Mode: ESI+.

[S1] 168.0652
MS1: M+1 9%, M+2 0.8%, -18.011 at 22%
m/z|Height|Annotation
150.0549|100|C8H8NO2+ (loss of H2O)
168.0654|17|C8H10NO3+ (precursor)
94.0650|14|C6H8N+ (loss of C2H2O3)
122.0600|12|C7H8NO+ (loss of CH2O2)
67.0542|5|C5H7+
106.0649|4|
-> Likely formula C8H9NO3 ([M+H]+, ion C8H10NO3+). RT 111 s. Collision energy 50.
Ranked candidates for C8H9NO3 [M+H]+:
  0.15 Pyridoxal, Cc1ncc(CO)c(C=O)c1O
  0.85 none of these

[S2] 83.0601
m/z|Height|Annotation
42.0337|100|C2H4N+ (loss of C2H3N)
83.0603|20|C4H7N2+ (precursor)
-> The ion is C4H7N2+. RT 97 s. Collision energy 50.

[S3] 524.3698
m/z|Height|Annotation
184.0735|100|C5H15NO4P+
104.1072|53|C5H14NO+
124.9995|31|C2H6O4P+
481.4799|29|
408.0816|26|
276.0987|25|C11H19NO5P+
360.3835|25|
-> LPC 18:0, C26H54NO7P, [M+H]+; lysophosphatidylcholine by its class-specific fragments. RT 95 s. Collision energy 50.

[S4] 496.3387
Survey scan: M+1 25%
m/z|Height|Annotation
184.0732|100|C5H15NO4P+
104.1067|71|C5H14NO+
86.0966|46|C5H12N+
125.0000|29|C2H6O4P+
60.0808|21|C3H10N+
133.0861|11|
440.0747|10|
100.9608|10|
62.0302|10|
391.7481|9|
204.0675|9|
71.0731|9|
72.0804|9|C4H10N+
208.8782|9|
-> [M+H]+ of LPC 16:0, C24H50NO7P (rule-based lipid annotation). The spectrum gives chain length, not branching or attachment site. RT 95 s. Collision energy 50.

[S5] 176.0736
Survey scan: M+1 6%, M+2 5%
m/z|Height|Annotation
87.0262|100|C4H7S+ (loss of C3H7NO2)
72.0807|80|
58.9949|41|C2H3S+
159.0473|38|C7H11O2S+ (loss of NH3)
55.0541|37|C4H7+
86.9898|23|C3H3OS+ (loss of C4H11NO)
176.0740|18|C7H14NO2S+ (precursor)
130.0683|14|C6H12NS+ (loss of CH2O2)
74.0057|12|C2H4NS+
105.0004|10|
53.0384|9|
44.9794|8|CHS+
76.0214|6|
120.0114|4|C3H6NO2S+ (loss of C4H8)
79.0543|4|C6H7+ (loss of CH7NO2S)
113.0418|4|C6H9S+ (loss of CH5NO2)
71.0729|3|
56.0493|3|C3H6N+
-> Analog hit: S-allyl-L-cysteine | C=CCSCC(N)C(=O)O | [M+H]+ | delta +14.0157 | +CH2. That gives C7H13NO2S ([M+H]+). Treat the relationship as a lead only. RT 116 s. Collision energy 50.

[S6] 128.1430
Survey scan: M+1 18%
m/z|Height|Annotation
128.1431|100|C8H18N+ (precursor)
46.0650|51|C2H8N+ (loss of C6H10)
55.0542|49|C4H7+ (loss of C4H11N)
83.0855|46|C6H11+ (loss of C2H7N)
82.0652|10|
124.9818|5|
-> Likely formula C8H17N ([M+H]+, ion C8H18N+). RT 96 s. Collision energy 50.
Ranked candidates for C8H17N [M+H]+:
  0.30 N,N-Dimethylcyclohexanamine, CN(C)C1CCCCC1
  0.08 N-Ethylcyclohexylamine, CCNC1CCCCC1
  0.62 none of these

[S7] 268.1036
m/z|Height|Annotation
136.0615|100|C5H6N5+
222.7558|16|
118.8399|14|
121.0633|14|C6H7N3+•
59.9544|14|
-> The ion is C10H14N5O4+. RT 132 s. Collision energy 50.
Ranked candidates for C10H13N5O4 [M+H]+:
  0.15 2-(hydroxymethyl)-5-(2-imino-1H-purin-9-yl)oxolane-3,4-diol, N=c1nc2c(c[nH]1)ncn2C1OC(CO)C(O)C1O
  0.06 Adenosine, Nc1ncnc2c1ncn2C1OC(CO)C(O)C1O
  0.04 2-(6-aminopurin-9-yl)oxane-3,4,5-triol, Nc1ncnc2c1ncn2C1OCC(O)C(O)C1O
  0.75 none of these

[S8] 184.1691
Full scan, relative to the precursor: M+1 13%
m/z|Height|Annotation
102.0911|100|C5H12NO+ (loss of C6H10)
84.0808|10|C5H10N+
184.1697|6|C11H22NO+ (precursor)
58.0650|3|
-> The ion is C11H22NO+. RT 96 s. Collision energy 50.

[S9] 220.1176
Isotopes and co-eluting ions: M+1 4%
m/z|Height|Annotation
90.0548|100|C3H8NO2+
124.0755|19|C7H10NO+ (loss of C2H8O4)
184.0967|16|C9H14NO3+ (loss of 2 H2O)
98.0238|16|C4H4NO2+
202.1082|15|C9H16NO4+ (loss of H2O)
220.1180|13|C9H18NO5+ (precursor)
85.0648|13|C5H9O+
70.0288|12|C3H4NO+
72.0445|11|C3H6NO+
116.0343|9|C4H6NO3+ (piece *C(=O)NCCC(=O)O)
103.0749|9|C5H11O2+ (piece *C(O)C(C)(C)CO)
57.0700|9|C4H9+
142.0871|7|C7H12NO2+ (loss of C2H6O3)
69.0699|6|C5H9+
67.0542|6|C5H7+
63.0734|5|
95.0481|4|C6H7O+
-> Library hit: pantothenic acid; C9H17NO5; [M+H]+; CC(C)(CO)C(O)C(=O)NCCC(=O)O. RT 101 s. Collision energy 50.

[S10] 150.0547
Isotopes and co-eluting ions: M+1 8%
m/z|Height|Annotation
150.0549|100|C8H8NO2+ (precursor)
94.0650|52|C6H8N+ (loss of C2O2)
122.0600|27|C7H8NO+ (loss of CO)
67.0542|25|C5H7+ (loss of C3HNO2)
106.0650|12|C7H8N+ (loss of CO2)
53.0385|7|C4H5+ (loss of C4H3NO2)
65.0387|3|C5H5+ (loss of C3H3NO2)
79.0542|2|
-> The ion is C8H8NO2+. RT 112 s. Collision energy 50.

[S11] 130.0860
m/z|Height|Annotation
70.0650|100|C4H8N+ (loss of C2H4O2)
57.0698|29|C4H9+ (loss of C2H3NO2)
130.0860|26|C6H12NO2+ (precursor)
74.0965|14|C4H12N+ (loss of C2O2)
84.0808|10|C5H10N+ (loss of CH2O2)
41.0385|8|C3H5+ (loss of C3H7NO2)
42.0337|4|C2H4N+ (loss of C4H8O2)
122.0973|4|
54.9184|3|
-> Likely formula C6H11NO2 ([M+H]+, ion C6H12NO2+). RT 128 s. Collision energy 50.
Ranked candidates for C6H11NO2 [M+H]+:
  0.05 O=C(O)CC1CCCN1
  0.05 Methyl D-prolinate, COC(=O)C1CCCN1
  0.90 none of these

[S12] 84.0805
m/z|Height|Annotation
42.0338|100|C2H4N+ (loss of C3H6)
40.9611|21|
84.0812|20|C5H10N+ (precursor)
59.9583|18|
-> The ion is C5H10N+. May be an in-source fragment. RT 119 s. Collision energy 50.

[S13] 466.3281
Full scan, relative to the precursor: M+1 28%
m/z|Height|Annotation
86.0964|100|C5H12N+
104.1066|96|C5H14NO+
124.9993|71|C2H6O4P+
184.0736|45|C5H15NO4P+
466.3279|38|C23H49NO6P+ (precursor)
60.0808|23|C3H10N+
181.0267|19|C5H10O5P+
-> Lipid LPC O-15:1 (C23H48NO6P, [M+H]+); chains and positions are not fixed. RT 95 s. Collision energy 50.

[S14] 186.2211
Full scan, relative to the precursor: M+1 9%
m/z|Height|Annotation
57.0698|100|C4H9+
71.0855|40|C5H11+
186.2225|35|C12H28N+ (precursor)
43.0542|19|C3H7+
178.1312|14|
-> The ion is C12H28N+. Class: Organonitrogen compounds. RT 91 s. Collision energy 50.

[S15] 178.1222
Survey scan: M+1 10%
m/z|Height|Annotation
163.0990|100|C10H13NO+•
178.1223|32|C11H16NO+ (precursor)
107.0493|15|C7H7O+ (loss of C4H9N)
57.0573|4|
-> The ion is C11H16NO+. RT 96 s. Collision energy 50.

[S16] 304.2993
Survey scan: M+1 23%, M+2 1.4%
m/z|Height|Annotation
91.0541|100|C7H7+
304.2994|75|C21H38N+ (precursor)
58.0650|39|C3H8N+
212.2374|23|C14H30N+ (loss of C7H8)
-> The ion is C21H38N+. RT 118 s. Collision energy 50.

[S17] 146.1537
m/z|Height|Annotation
86.0963|100|C5H12N+ (loss of C3H8O)
146.1534|72|C8H20NO+ (precursor)
44.0494|51|C2H6N+
128.1434|14|C8H18N+ (loss of H2O)
-> Likely formula C8H19NO ([M+H]+, ion C8H20NO+). Class: Organonitrogen compounds. RT 99 s. Collision energy 50.
Ranked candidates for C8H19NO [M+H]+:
  0.07 N,N-dibutylhydroxylamine, CCCCN(O)CCCC
  0.06 4-(butylamino)butan-2-ol, CCCCNCCC(C)O
  0.87 none of these

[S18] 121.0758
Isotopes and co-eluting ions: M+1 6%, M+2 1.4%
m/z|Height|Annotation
121.0759|100|C7H9N2+ (precursor)
104.0493|70|C7H6N+ (loss of NH3)
-> The ion is C7H9N2+. RT 131 s. Collision energy 50.
Ranked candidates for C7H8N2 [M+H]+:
  0.15 benzamidine, N=C(N)c1ccccc1
  0.85 none of these

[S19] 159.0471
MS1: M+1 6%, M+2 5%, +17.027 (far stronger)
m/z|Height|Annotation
87.0264|100|C4H7S+ (loss of C3H4O2)
44.9793|38|CHS+
53.0385|32|C4H5+
58.9951|29|C2H3S+
61.9134|26|
41.9040|22|
-> The ion is C7H11O2S+. RT 118 s. Collision energy 50.
Ranked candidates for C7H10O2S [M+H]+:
  0.19 thiolan-3-yl prop-2-enoate, C=CC(=O)OC1CCSC1
  0.18 2-(thiiran-2-yl)ethyl prop-2-enoate, C=CC(=O)OCCC1CS1
  0.05 4-sulfanylidenebutyl prop-2-enoate, C=CC(=O)OCCCC=S
  0.58 none of these

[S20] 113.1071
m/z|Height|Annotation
113.1071|100|C6H13N2+ (precursor)
96.0810|14|C6H10N+ (loss of NH3)
70.0651|10|C4H8N+ (loss of C2H5N)
81.0447|6|
88.1132|6|
73.9686|5|
49.0642|5|
-> The ion is C6H13N2+. RT 122 s. Collision energy 50.

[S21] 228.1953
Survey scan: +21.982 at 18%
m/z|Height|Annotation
95.0854|100|C7H11+
67.0544|85|C5H7+
55.0543|79|C4H7+
81.0698|78|C6H9+
87.8795|67|
97.1018|54|C7H13+
80.9659|45|
210.1152|44|
53.0583|42|
78.9948|39|
-> The ion is C13H26NO2+. RT 96 s. Collision energy 50.

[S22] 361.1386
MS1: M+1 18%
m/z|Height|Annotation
273.1228|100|C15H17N2O3+ (loss of C3H4O3)
255.1121|56|C15H15N2O2+
283.1066|43|C16H15N2O3+ (loss of C2H6O3)
301.1188|41|C16H17N2O4+ (loss of C2H4O2)
213.1023|32|C13H13N2O+
199.1228|27|C13H15N2+
199.0867|22|C12H11N2O+
200.0941|20|C12H12N2O+•
361.1398|18|C18H21N2O6+ (precursor)
241.0973|18|C14H13N2O2+
227.1184|15|C14H15N2O+
185.1083|12|
228.0881|10|
205.1820|8|
193.8964|8|
208.9909|7|
180.1342|7|
-> Likely formula C18H20N2O6 ([M+H]+, ion C18H21N2O6+). RT 91 s. Collision energy 50.
Ranked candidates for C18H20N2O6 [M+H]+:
  0.09 CC1=C(CCC(=O)O)C(=Cc2[nH]c(C=O)c(C)c2CCC(=O)O)NC1=O (in silico)
  0.03 Cc1c(-c2[nH]c(C=O)c(CCC(=O)O)c2C)[nH]c(C=O)c1CCC(=O)O (in silico)
  0.03 Cc1c(C=O)[nH]c(-c2[nH]c(C=O)c(C)c2CCC(=O)O)c1CCC(=O)O (in silico)
  0.85 none of these

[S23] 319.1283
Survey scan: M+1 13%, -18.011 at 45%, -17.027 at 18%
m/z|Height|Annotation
255.1129|100|C15H15N2O2+ (loss of CH2O2 + H2O)
241.0965|95|C14H13N2O2+ (loss of C2H6O3)
256.0971|93|C15H14NO3+ (loss of CH5NO2)
283.1079|66|C16H15N2O3+ (loss of 2 H2O)
227.1181|36|C14H15N2O+ (loss of C2H4O4)
226.0733|36|C13H10N2O2+•
302.1018|30|C16H16NO5+ (loss of NH3)
301.1177|26|C16H17N2O4+ (loss of H2O)
228.1028|24|
134.0601|22|C8H8NO+
-> Likely formula C16H18N2O5 ([M+H]+, ion C16H19N2O5+). RT 92 s. Collision energy 50.
Ranked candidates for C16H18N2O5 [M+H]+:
  0.16 C=CC1=C(C)C(=O)NC1=CC1(O)NC(=O)C(CCC(=O)O)=C1C
  0.15 C=CC1=C(C)C(=O)NC1(O)C=C1NC(=O)C(CCC(=O)O)=C1C
  0.12 C=CC1=C(C)C(O)(C=C2NC(=O)C(CCC(=O)O)=C2C)NC1=O
  0.12 C=CC1=C(C)C(=CC2(O)NC(=O)C(CCC(=O)O)=C2C)NC1=O
  0.45 none of these

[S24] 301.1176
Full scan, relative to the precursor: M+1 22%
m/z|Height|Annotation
255.1125|100|C15H15N2O2+ (loss of CH2O2)
227.1180|34|C14H15N2O+ (loss of C2H2O3)
241.0970|29|C14H13N2O2+ (loss of C2H4O2)
240.0893|16|C14H12N2O2+•
283.1077|13|C16H15N2O3+ (loss of H2O)
227.0819|11|C13H11N2O2+ (loss of C3H6O2)
226.0732|10|C13H10N2O2+•
212.0915|10|C10H14NO4+ (loss of C6H3N)
210.0909|10|C14H12NO+ (loss of C2H5NO3)
213.1017|9|C13H13N2O+ (loss of C3H4O3)
211.0859|9|C13H11N2O+ (loss of C3H6O3)
199.1227|9|C13H15N2+
225.0663|7|C13H9N2O2+ (loss of C3H8O2)
198.0773|6|
301.1165|6|C16H17N2O4+ (precursor)
239.0812|5|C14H11N2O2+ (loss of C2H6O2)
197.0683|5|
182.0965|5|C13H12N+
167.0723|4|
92.0495|4|
184.0994|3|
-> The ion is C16H17N2O4+. RT 93 s. Collision energy 50.

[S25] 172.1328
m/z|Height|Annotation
67.0543|100|C5H7+
109.1014|77|C8H13+ (loss of CH5NO2)
57.0700|30|C4H9+
126.1010|26|
50.9688|24|
-> The ion is C9H18NO2+. RT 94 s. Collision energy 50.

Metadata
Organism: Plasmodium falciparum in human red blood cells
Instrument: Thermo Orbitrap Exploris 240
Health: infected
Strain: PfD7-GFP
Dose: 41 µM
Time: 12 h
Material: red blood cells
Run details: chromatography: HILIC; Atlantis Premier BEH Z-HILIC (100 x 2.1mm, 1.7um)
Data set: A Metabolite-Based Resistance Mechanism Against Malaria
